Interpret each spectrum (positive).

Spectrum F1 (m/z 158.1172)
strong (>30%): 56.0497 [C3H6N+] 86.0963 [C5H12N+ loss of C3H4O2] 112.1119 [C7H14N+ loss of CH2O2] 158.1172 [C8H16NO2+ (precursor)]
medium (5-30%): 69.0699 [C5H9+ loss of C3H7NO2] 70.0651 [C4H8N+ loss of C4H8O2] 84.0443 [C4H6NO+ loss of C4H10O] 84.0806 [C5H10N+ loss of C3H6O2] 98.0600 [C5H8NO+ loss of C3H8O] 102.0548 [C4H8NO2+ loss of C4H8] 112.0756 [C6H10NO+ loss of C2H6O] 130.1224 [C7H16NO+ loss of CO]
weak (<5%): 102.0912 116.0704 140.0705
ID: Likely formula C8H15NO2 ([M+H]+, ion C8H16NO2+). Likely class: Carboxylic acids and derivatives. Retention time: 3.4 min.
Possible structures for C8H15NO2 [M+H]+ (probability): 2-(ethenylamino)-4-methylpentanoic acid, C=CNC(CC(C)C)C(=O)O (0.13); 2-methyl-4-(2-methylpropyl)-1,3-oxazolidin-5-one, CC(C)CC1NC(C)OC1=O (0.04); other (0.83)

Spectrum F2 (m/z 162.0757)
strong (>30%): 84.0443 [C4H6NO+ loss of C2H6O3] 116.0704 [C5H10NO2+ loss of CH2O2]
medium (5-30%): 56.0497 [C3H6N+] 130.0498 [C5H8NO3+ loss of CH4O] 145.0494 [C6H9O4+ loss of NH3] 162.0761 [C6H12NO4+ (precursor)]
weak (<5%): 60.0810 103.0388 [C4H7O3+ loss of C2H5NO] 134.0597
ID: [M+H]+ of Glutamic acid gamma methyl ester (C6H11NO4); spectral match. COC(=O)CCC(N)C(=O)O. Retention time: 3.4 min.

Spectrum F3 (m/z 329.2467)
strong (>30%): 329.2468 [C22H33O2+ (precursor)]
medium (5-30%): 67.0543 [C5H7+] 79.0541 [C6H7+] 81.0697 [C6H9+] 91.0540 [C7H7+] 93.0697 [C7H9+] 95.0853 [C7H11+] 105.0698 [C8H9+] 107.0854 [C8H11+] 109.1012 [C8H13+] 117.0695 [C9H9+] 119.0853 [C9H11+] 121.1009 [C9H13+] 131.0853 [C10H11+] 133.1009 [C10H13+] 135.1165 [C10H15+] 145.1010 [C11H13+] 147.1165 [C11H15+] 159.1165 [C12H15+] 161.1320 [C12H17+] 175.1480 [C13H19+] 311.2352 [C22H31O+ loss of H2O]
ID: Ion formula C22H33O2+; adduct and structure open. Likely class: Fatty Acyls. Retention time: 3.4 min.

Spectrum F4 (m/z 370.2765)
strong (>30%): 72.0807 [C4H10N+] 132.1017 [C6H14NO2+] 370.2767 [C21H40NO2S+ (precursor)]
medium (5-30%): 55.0545 [C4H7+] 57.0700 [C4H9+] 58.9952 [C2H3S+] 67.0543 [C5H7+] 69.0699 [C5H9+] 76.0215 [C2H6NS+] 79.0541 [C6H7+] 81.0698 [C6H9+] 83.0854 [C6H11+] 86.0964 [C5H12N+] 87.0261 [C4H7S+] 93.0697 [C7H9+] 95.0854 [C7H11+] 97.1011 [C7H13+] 109.1010 [C8H13+] 266.2839 [C18H36N+] 324.2714 [C20H38NS+ loss of CH2O2]
weak (<5%): 56.0496 [C3H6N+] 107.0853 [C8H11+]
ID: Level 4: C21H39NO2S | [M+H]+. Retention time: 3.4 min.

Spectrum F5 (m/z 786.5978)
strong (>30%): 86.0962 [C5H12N+] 184.0730 [C5H15NO4P+]
medium (5-30%): 60.0809 [C3H10N+] 124.9996 [C2H6O4P+]
weak (<5%): 71.0729 98.9839 [H4O4P+]
ID: phosphatidylcholine; PC 36:2; C44H84NO8P; [M+H]+. Retention time: 3.4 min.

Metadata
Source: Mus musculus
MS platform: Q Exactive
Setting: ileum
Distance from anus: 15 cm
Material: small intestine tissue
Time: 89 days post infection
Health: healthy
Treatment: uninfected control
Method: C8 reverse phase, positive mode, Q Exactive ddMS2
Title: Mice GIMap Small-Intestine Positive
